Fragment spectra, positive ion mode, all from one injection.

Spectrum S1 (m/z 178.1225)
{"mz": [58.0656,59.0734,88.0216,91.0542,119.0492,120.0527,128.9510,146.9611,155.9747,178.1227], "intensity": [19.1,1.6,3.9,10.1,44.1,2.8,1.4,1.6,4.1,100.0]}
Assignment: The ion is C11H16NO+. Likely class: Benzene and substituted derivatives. Estimated probability 1.00. Retention 176 s.
Assigned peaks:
- 58.0656 = C3H8N+
- 91.0542 = C7H7+
- 119.0492 = C8H7O+
- 178.1227 = precursor
Ranked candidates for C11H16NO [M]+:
- 0.34 (3-formylphenyl)methyl-trimethylazanium, C[N+](C)(C)Cc1cccc(C=O)c1
- 0.27 (2-formylphenyl)methyl-trimethylazanium, C[N+](C)(C)Cc1ccccc1C=O
- 0.16 trimethyl(phenacyl)azanium, C[N+](C)(C)CC(=O)c1ccccc1
- 0.04 (4-formylphenyl)methyl-trimethylazanium, C[N+](C)(C)Cc1ccc(C=O)cc1
- 0.19 something else

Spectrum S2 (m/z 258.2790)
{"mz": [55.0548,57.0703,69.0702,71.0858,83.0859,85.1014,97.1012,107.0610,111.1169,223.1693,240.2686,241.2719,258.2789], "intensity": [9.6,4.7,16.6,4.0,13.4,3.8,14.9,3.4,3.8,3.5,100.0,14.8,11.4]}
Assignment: C16H36NO+; most likely C16H35NO as [M+H]+. No structure assigned. Estimated probability 0.98. Retention 207 s.
Assigned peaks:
- 55.0548 = C4H7+
- 57.0703 = C4H9+
- 69.0702 = C5H9+
- 83.0859 = C6H11+
- 97.1012 = C7H13+
- 240.2686 = C16H34N+
- 258.2789 = precursor
Ranked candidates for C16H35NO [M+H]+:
- 0.22 1-aminohexadecan-2-ol, CCCCCCCCCCCCCCC(O)CN
- 0.03 CCCCCCCCCCCCC(O)CCCN (in silico)
- 0.75 something else

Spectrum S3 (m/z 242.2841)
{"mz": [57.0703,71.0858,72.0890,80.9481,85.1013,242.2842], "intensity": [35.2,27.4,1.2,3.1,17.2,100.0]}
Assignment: The ion is C16H36N+. Likely class: Organonitrogen compounds. Estimated probability 1.00. Retention 241 s.
Assigned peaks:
- 57.0703 = C4H9+
- 71.0858 = C5H11+
- 85.1013 = C6H13+
- 242.2842 = precursor

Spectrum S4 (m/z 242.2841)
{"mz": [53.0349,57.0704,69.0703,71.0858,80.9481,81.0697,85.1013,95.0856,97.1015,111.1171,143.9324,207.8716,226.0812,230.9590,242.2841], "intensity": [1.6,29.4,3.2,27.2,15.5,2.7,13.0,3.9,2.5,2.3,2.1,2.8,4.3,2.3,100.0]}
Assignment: The ion is C16H36N+. Likely class: Organonitrogen compounds. Estimated probability 1.00. Retention 219 s.
Assigned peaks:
- 57.0704 = C4H9+
- 69.0703 = C5H9+
- 71.0858 = C5H11+
- 85.1013 = C6H13+
- 97.1015 = C7H13+
- 111.1171 = C8H15+
- 242.2841 = precursor

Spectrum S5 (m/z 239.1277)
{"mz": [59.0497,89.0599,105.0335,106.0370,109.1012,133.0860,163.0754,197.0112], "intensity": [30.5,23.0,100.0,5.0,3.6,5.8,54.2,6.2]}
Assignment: C13H19O4+; most likely C13H18O4 as [M+H]+. No structure assigned. Estimated probability 0.97. Retention 183 s.
Assigned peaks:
- 59.0497 = C3H7O+
- 89.0599 = C4H9O2+
- 105.0335 = C7H5O+
- 133.0860 = C6H13O3+
- 163.0754 = C10H11O2+
Ranked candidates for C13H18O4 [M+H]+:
- 0.14 2-[2-(2-methoxyethoxy)ethoxy]-1-phenylethanone, COCCOCCOCC(=O)c1ccccc1
- 0.09 1-(2-hydroxypropoxy)propan-2-yl benzoate, CC(O)COCC(C)OC(=O)c1ccccc1
- 0.77 something else

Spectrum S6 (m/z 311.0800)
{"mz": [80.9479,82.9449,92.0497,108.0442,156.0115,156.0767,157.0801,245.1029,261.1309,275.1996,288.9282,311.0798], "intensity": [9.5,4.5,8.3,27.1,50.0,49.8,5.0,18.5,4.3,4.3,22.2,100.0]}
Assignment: Level 3: C12H14N4O4S | [M+H]+ | Sulfadimethoxine or isomer | COc1cc(NS(=O)(=O)c2ccc(N)cc2)nc(OC)n1 The isomer Sulfadoxine (COc1ncnc(NS(=O)(=O)c2ccc(N)cc2)c1OC) fits about as well. Compound class: Benzene and substituted derivatives. Retention 179 s.
Assigned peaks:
- 92.0497 = C6H6N+
- 108.0442 = C6H6NO+
- 156.0115 = C6H6NO2S+
- 156.0767 = C6H10N3O2+
- 245.1029 = C12H13N4O2+
- 311.0798 = precursor

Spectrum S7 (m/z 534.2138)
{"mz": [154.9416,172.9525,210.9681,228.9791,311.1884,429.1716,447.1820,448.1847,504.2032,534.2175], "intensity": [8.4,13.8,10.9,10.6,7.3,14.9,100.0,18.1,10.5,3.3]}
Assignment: No confident match or formula. Retention 237 s.

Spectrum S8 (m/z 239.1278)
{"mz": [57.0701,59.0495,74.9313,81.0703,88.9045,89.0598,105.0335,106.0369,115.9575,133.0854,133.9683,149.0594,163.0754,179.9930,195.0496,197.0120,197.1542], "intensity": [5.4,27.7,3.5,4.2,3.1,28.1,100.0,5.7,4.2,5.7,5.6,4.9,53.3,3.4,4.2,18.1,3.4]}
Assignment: C13H19O4+; most likely C13H18O4 as [M+H]+. No structure assigned. Estimated probability 0.95. Retention 210 s.
Assigned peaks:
- 57.0701 = C4H9+
- 59.0495 = C3H7O+
- 81.0703 = C6H9+
- 89.0598 = C4H9O2+
- 105.0335 = C7H5O+
- 133.0854 = C6H13O3+
- 149.0594 = C9H9O2+
- 163.0754 = C10H11O2+
Ranked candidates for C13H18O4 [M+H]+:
- 0.14 2-[2-(2-methoxyethoxy)ethoxy]-1-phenylethanone, COCCOCCOCC(=O)c1ccccc1
- 0.09 1-(2-hydroxypropoxy)propan-2-yl benzoate, CC(O)COCC(C)OC(=O)c1ccccc1
- 0.77 something else

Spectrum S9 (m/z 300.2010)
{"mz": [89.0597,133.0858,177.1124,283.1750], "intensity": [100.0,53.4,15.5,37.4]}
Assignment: [M+NH4]+ of C12H26O7: Hexaethylene glycol, OCCOCCOCCOCCOCCOCCO. Likely class: Organooxygen compounds. Estimated probability 0.94. Retention 77 s.
Assigned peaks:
- 89.0597 = C4H9O2+ (*CCOCCO)
- 133.0858 = C6H13O3+ (*CCOCCOCCO)
- 283.1750 = C12H27O7+
Ranked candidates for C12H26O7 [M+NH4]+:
- 0.94 Hexaethylene glycol, OCCOCCOCCOCCOCCOCCO
- 0.06 something else

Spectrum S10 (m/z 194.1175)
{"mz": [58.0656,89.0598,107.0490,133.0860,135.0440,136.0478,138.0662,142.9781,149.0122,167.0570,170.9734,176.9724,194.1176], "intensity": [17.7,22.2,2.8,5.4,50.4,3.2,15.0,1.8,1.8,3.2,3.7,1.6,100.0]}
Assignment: The ion is C11H16NO2+. Estimated probability 0.98. Retention 35 s.
Assigned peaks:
- 58.0656 = C3H8N+
- 107.0490 = C7H7O+
- 135.0440 = C8H7O2+
- 194.1176 = precursor
Ranked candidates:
- 0.25 (4-carboxyphenyl)methyl-trimethylazanium, C[N+](C)(C)Cc1ccc(C(=O)O)cc1 as [M]+
- 0.19 (3-carboxyphenyl)methyl-trimethylazanium, C[N+](C)(C)Cc1cccc(C(=O)O)c1 as [M]+
- 0.06 1,3-Benzodioxolylbutanamine, CCC(N)Cc1ccc2c(c1)OCO2 as [M+H]+
- 0.50 something else

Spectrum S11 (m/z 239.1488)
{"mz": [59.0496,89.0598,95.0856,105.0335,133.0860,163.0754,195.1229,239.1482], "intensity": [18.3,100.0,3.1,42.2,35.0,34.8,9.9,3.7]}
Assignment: The ion is C10H23O6+. Likely class: Organooxygen compounds. May be an in-source fragment. Estimated probability 0.97. Retention 59 s.
Assigned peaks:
- 59.0496 = C3H7O+
- 89.0598 = C4H9O2+
- 105.0335 = C7H5O+
- 133.0860 = C6H13O3+
- 195.1229 = C8H19O5+
- 239.1482 = precursor

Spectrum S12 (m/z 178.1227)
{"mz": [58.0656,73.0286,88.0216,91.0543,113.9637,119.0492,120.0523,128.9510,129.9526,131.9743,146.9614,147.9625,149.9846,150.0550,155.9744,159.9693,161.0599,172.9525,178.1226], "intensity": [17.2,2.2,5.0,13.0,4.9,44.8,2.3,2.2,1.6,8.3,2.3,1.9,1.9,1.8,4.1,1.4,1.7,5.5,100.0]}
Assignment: The ion is C11H16NO+. Estimated probability 0.99. Retention 73 s.
Assigned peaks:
- 58.0656 = C3H8N+
- 91.0543 = C7H7+
- 119.0492 = C8H7O+
- 178.1226 = precursor
Ranked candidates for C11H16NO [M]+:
- 0.30 (2-formylphenyl)methyl-trimethylazanium, C[N+](C)(C)Cc1ccccc1C=O
- 0.27 (3-formylphenyl)methyl-trimethylazanium, C[N+](C)(C)Cc1cccc(C=O)c1
- 0.10 trimethyl(phenacyl)azanium, C[N+](C)(C)CC(=O)c1ccccc1
- 0.08 (4-formylphenyl)methyl-trimethylazanium, C[N+](C)(C)Cc1ccc(C=O)cc1
- 0.25 something else

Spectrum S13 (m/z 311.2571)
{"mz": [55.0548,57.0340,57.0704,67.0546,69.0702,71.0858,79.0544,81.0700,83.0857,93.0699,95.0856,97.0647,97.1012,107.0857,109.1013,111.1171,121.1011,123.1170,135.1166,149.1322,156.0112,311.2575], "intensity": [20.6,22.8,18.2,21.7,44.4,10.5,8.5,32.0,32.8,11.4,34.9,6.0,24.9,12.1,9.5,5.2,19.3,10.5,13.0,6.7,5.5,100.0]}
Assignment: The ion is C19H35O3+. Likely class: Glycerolipids. May be an in-source fragment. Estimated probability 1.00. Retention 234 s.
Assigned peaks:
- 55.0548 = C4H7+
- 57.0340 = C3H5O+
- 57.0704 = C4H9+
- 67.0546 = C5H7+
- 69.0702 = C5H9+
- 71.0858 = C5H11+
- 79.0544 = C6H7+
- 81.0700 = C6H9+
- 83.0857 = C6H11+
- 93.0699 = C7H9+
- 95.0856 = C7H11+
- 97.0647 = C6H9O+
- 97.1012 = C7H13+
- 107.0857 = C8H11+
- 109.1013 = C8H13+
- 111.1171 = C8H15+
- 121.1011 = C9H13+
- 123.1170 = C9H15+
- 135.1166 = C10H15+
- 149.1322 = C11H17+
- 311.2575 = precursor

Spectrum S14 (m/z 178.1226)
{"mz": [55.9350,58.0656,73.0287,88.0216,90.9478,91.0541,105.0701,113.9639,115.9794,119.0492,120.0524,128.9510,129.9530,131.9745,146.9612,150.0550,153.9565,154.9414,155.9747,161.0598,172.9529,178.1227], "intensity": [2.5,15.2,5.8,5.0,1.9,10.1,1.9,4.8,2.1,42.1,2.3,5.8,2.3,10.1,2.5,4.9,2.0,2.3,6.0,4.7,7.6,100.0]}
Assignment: The ion is C11H16NO+. Estimated probability 0.99. Retention 51 s.
Assigned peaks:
- 58.0656 = C3H8N+
- 91.0541 = C7H7+
- 105.0701 = C8H9+
- 119.0492 = C8H7O+
- 178.1227 = precursor
Ranked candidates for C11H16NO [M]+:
- 0.30 (2-formylphenyl)methyl-trimethylazanium, C[N+](C)(C)Cc1ccccc1C=O
- 0.27 (3-formylphenyl)methyl-trimethylazanium, C[N+](C)(C)Cc1cccc(C=O)c1
- 0.10 trimethyl(phenacyl)azanium, C[N+](C)(C)CC(=O)c1ccccc1
- 0.08 (4-formylphenyl)methyl-trimethylazanium, C[N+](C)(C)Cc1ccc(C=O)cc1
- 0.25 something else

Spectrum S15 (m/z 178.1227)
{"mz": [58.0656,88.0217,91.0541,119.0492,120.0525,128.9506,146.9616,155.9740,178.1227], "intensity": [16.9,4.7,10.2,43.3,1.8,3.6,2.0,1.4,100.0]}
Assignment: The ion is C11H16NO+. Likely class: Benzene and substituted derivatives. Estimated probability 1.00. Retention 186 s.
Assigned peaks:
- 58.0656 = C3H8N+
- 91.0541 = C7H7+
- 119.0492 = C8H7O+
- 178.1227 = precursor
Ranked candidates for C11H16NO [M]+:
- 0.34 (3-formylphenyl)methyl-trimethylazanium, C[N+](C)(C)Cc1cccc(C=O)c1
- 0.27 (2-formylphenyl)methyl-trimethylazanium, C[N+](C)(C)Cc1ccccc1C=O
- 0.16 trimethyl(phenacyl)azanium, C[N+](C)(C)CC(=O)c1ccccc1
- 0.04 (4-formylphenyl)methyl-trimethylazanium, C[N+](C)(C)Cc1ccc(C=O)cc1
- 0.19 something else

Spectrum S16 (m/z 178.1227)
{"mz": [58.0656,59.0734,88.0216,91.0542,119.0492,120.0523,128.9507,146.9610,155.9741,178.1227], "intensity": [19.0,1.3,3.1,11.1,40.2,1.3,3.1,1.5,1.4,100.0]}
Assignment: The ion is C11H16NO+. Likely class: Benzene and substituted derivatives. Estimated probability 1.00. Retention 219 s.
Assigned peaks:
- 58.0656 = C3H8N+
- 91.0542 = C7H7+
- 119.0492 = C8H7O+
- 178.1227 = precursor
Ranked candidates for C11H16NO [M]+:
- 0.34 (3-formylphenyl)methyl-trimethylazanium, C[N+](C)(C)Cc1cccc(C=O)c1
- 0.27 (2-formylphenyl)methyl-trimethylazanium, C[N+](C)(C)Cc1ccccc1C=O
- 0.16 trimethyl(phenacyl)azanium, C[N+](C)(C)CC(=O)c1ccccc1
- 0.04 (4-formylphenyl)methyl-trimethylazanium, C[N+](C)(C)Cc1ccc(C=O)cc1
- 0.19 something else

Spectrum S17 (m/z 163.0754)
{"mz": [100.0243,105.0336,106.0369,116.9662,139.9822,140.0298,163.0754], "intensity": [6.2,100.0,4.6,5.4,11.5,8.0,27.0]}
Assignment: The ion is C10H11O2+. May be an in-source fragment. Estimated probability 0.94. Retention 183 s.
Assigned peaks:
- 105.0336 = C7H5O+
- 163.0754 = precursor

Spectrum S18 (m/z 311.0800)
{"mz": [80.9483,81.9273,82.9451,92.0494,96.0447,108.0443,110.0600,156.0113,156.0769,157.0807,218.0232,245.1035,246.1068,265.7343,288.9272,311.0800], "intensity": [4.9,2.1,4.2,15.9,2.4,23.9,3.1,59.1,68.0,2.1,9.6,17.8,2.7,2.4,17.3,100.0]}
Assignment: [M+H]+ of Sulfadimethoxine (C12H14N4O4S); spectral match. COc1cc(NS(=O)(=O)c2ccc(N)cc2)nc(OC)n1 Alternative with the same formula: Sulfadoxine (COc1ncnc(NS(=O)(=O)c2ccc(N)cc2)c1OC). (Benzenoids / Benzene and substituted derivatives). Retention 168 s.
Assigned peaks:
- 92.0494 = C6H6N+
- 108.0443 = C6H6NO+
- 110.0600 = C6H8NO+
- 156.0113 = C6H6NO2S+
- 156.0769 = C6H10N3O2+
- 218.0232 = C6H8N3O4S+
- 245.1035 = C12H13N4O2+
- 311.0800 = precursor

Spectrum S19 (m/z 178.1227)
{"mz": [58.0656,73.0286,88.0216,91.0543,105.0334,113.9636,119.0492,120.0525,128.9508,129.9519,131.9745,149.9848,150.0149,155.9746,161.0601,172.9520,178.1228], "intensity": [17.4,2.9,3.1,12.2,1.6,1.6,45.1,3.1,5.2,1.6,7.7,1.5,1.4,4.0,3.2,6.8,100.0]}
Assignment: The ion is C11H16NO+. Estimated probability 0.99. Retention 62 s.
Assigned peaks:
- 58.0656 = C3H8N+
- 91.0543 = C7H7+
- 119.0492 = C8H7O+
- 178.1228 = precursor
Ranked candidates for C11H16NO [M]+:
- 0.30 (2-formylphenyl)methyl-trimethylazanium, C[N+](C)(C)Cc1ccccc1C=O
- 0.27 (3-formylphenyl)methyl-trimethylazanium, C[N+](C)(C)Cc1cccc(C=O)c1
- 0.10 trimethyl(phenacyl)azanium, C[N+](C)(C)CC(=O)c1ccccc1
- 0.08 (4-formylphenyl)methyl-trimethylazanium, C[N+](C)(C)Cc1ccc(C=O)cc1
- 0.25 something else

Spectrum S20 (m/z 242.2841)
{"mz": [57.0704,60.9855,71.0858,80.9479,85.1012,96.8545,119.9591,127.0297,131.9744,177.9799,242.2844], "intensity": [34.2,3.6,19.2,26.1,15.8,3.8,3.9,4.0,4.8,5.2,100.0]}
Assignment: The ion is C16H36N+. Likely class: Organonitrogen compounds. Estimated probability 1.00. Retention 204 s.
Assigned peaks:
- 57.0704 = C4H9+
- 71.0858 = C5H11+
- 85.1012 = C6H13+
- 242.2844 = precursor

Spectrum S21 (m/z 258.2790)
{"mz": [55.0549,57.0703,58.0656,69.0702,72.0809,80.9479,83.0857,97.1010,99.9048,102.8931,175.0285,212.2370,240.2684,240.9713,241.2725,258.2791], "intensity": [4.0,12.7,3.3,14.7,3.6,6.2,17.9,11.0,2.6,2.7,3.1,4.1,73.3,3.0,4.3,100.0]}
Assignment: C16H36NO+; most likely C16H35NO as [M+H]+. No structure assigned. Estimated probability 0.97. Retention 220 s.
Assigned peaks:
- 55.0549 = C4H7+
- 57.0703 = C4H9+
- 58.0656 = C3H8N+
- 69.0702 = C5H9+
- 72.0809 = C4H10N+
- 83.0857 = C6H11+
- 97.1010 = C7H13+
- 212.2370 = C14H30N+
- 240.2684 = C16H34N+
- 258.2791 = precursor
Ranked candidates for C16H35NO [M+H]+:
- 0.22 1-aminohexadecan-2-ol, CCCCCCCCCCCCCCC(O)CN
- 0.03 CCCCCCCCCCCCC(O)CCCN (in silico)
- 0.75 something else

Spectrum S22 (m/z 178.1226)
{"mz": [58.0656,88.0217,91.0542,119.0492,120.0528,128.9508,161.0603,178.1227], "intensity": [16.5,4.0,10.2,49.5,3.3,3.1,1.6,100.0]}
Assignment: The ion is C11H16NO+. Likely class: Benzene and substituted derivatives. Estimated probability 1.00. Retention 230 s.
Assigned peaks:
- 58.0656 = C3H8N+
- 91.0542 = C7H7+
- 119.0492 = C8H7O+
- 178.1227 = precursor
Ranked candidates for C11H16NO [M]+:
- 0.34 (3-formylphenyl)methyl-trimethylazanium, C[N+](C)(C)Cc1cccc(C=O)c1
- 0.27 (2-formylphenyl)methyl-trimethylazanium, C[N+](C)(C)Cc1ccccc1C=O
- 0.16 trimethyl(phenacyl)azanium, C[N+](C)(C)CC(=O)c1ccccc1
- 0.04 (4-formylphenyl)methyl-trimethylazanium, C[N+](C)(C)Cc1ccc(C=O)cc1
- 0.19 something else

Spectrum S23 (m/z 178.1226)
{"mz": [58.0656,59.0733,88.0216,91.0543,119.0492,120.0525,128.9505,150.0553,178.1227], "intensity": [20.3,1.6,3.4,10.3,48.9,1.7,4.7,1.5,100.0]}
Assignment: The ion is C11H16NO+. Likely class: Benzene and substituted derivatives. Estimated probability 1.00. Retention 208 s.
Assigned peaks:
- 58.0656 = C3H8N+
- 91.0543 = C7H7+
- 119.0492 = C8H7O+
- 178.1227 = precursor
Ranked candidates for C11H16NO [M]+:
- 0.34 (3-formylphenyl)methyl-trimethylazanium, C[N+](C)(C)Cc1cccc(C=O)c1
- 0.27 (2-formylphenyl)methyl-trimethylazanium, C[N+](C)(C)Cc1ccccc1C=O
- 0.16 trimethyl(phenacyl)azanium, C[N+](C)(C)CC(=O)c1ccccc1
- 0.04 (4-formylphenyl)methyl-trimethylazanium, C[N+](C)(C)Cc1ccc(C=O)cc1
- 0.19 something else

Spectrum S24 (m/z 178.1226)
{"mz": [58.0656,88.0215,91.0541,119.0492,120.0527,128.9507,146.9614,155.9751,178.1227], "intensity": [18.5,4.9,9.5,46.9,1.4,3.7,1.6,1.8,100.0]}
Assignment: The ion is C11H16NO+. Likely class: Benzene and substituted derivatives. Estimated probability 1.00. Retention 243 s.
Assigned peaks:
- 58.0656 = C3H8N+
- 91.0541 = C7H7+
- 119.0492 = C8H7O+
- 178.1227 = precursor
Ranked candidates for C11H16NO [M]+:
- 0.34 (3-formylphenyl)methyl-trimethylazanium, C[N+](C)(C)Cc1cccc(C=O)c1
- 0.27 (2-formylphenyl)methyl-trimethylazanium, C[N+](C)(C)Cc1ccccc1C=O
- 0.16 trimethyl(phenacyl)azanium, C[N+](C)(C)CC(=O)c1ccccc1
- 0.04 (4-formylphenyl)methyl-trimethylazanium, C[N+](C)(C)Cc1ccc(C=O)cc1
- 0.19 something else

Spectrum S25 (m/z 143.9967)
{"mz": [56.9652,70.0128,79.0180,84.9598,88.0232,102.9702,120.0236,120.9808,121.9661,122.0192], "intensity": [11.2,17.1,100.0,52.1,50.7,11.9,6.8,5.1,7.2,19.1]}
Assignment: No annotation. Retention 116 s.

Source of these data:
Species: Leptospira
MS platform: Q Exactive
Preparation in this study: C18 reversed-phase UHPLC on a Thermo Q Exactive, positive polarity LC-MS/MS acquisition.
Medium: EMJH medium
Method: C18 RP-UHPLC Q Exactive positive mode
Keywords: Metabolomics, Leptospira
MassIVE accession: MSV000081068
